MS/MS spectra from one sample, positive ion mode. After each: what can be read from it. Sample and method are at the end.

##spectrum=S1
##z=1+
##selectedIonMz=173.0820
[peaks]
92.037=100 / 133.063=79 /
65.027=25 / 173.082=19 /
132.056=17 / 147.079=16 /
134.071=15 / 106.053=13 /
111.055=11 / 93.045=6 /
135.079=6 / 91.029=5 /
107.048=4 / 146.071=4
Ion formula C9H9N4+; adduct and structure open. May be an in-source fragment. Confidence 0.91. RT 483 s.
Fragment ions: 173.082 precursor; 147.079 C8H9N3+•; 134.071 C7H8N3+ loss of C2HN; 133.063 C7H7N3+•; 132.056 C7H6N3+ loss of C2H3N; 106.053 C6H6N2+•; 93.045 C5H5N2+ loss of C4H4N2; 92.037 C5H4N2+•; 91.029 C5H3N2+ loss of C4H6N2; 65.027 C4H3N+•

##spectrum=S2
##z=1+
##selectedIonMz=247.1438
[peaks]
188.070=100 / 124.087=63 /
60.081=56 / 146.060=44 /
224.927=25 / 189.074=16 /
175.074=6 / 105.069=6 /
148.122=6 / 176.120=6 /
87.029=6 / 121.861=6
Ion formula C14H19N2O2+; adduct and structure open. Likely class: Carboxylic acids and derivatives. Confidence 1.00. RT 85 s.
Fragment ions: 188.070 C11H10NO2+ loss of C3H9N; 146.060 C9H8NO+; 105.069 C8H9+; 60.081 C3H10N+

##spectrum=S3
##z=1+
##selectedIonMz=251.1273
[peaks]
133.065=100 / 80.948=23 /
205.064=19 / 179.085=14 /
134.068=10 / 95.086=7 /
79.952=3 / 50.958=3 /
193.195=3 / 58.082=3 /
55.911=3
C14H19O4+; most likely C14H18O4 as [M+H]+. No structure assigned. Confidence 0.90. RT 323 s.
Chance of each structure for C14H18O4 [M+H]+: Cinoxate, CCOCCOC(=O)C=Cc1ccc(OC)cc1 0.40; something else 0.60
Fragment ions: 179.085 C14H11+ loss of H8O4; 133.065 C9H9O+; 95.086 C7H11+

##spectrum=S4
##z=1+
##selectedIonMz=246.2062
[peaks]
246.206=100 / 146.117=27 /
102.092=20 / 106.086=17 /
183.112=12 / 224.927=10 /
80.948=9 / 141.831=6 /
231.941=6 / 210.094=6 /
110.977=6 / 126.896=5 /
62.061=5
Ion formula C13H28NO3+; adduct and structure open. Confidence 0.99. RT 24 s.
Fragment ions: 246.206 precursor; 146.117 C7H16NO2+; 106.086 C4H12NO2+; 102.092 C5H12NO+; 62.061 C2H8NO+

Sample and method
Species: Homo sapiens
MS platform: Q Exactive
Sample: material: blood plasma
Dataset: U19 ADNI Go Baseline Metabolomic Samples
Keywords: plasma
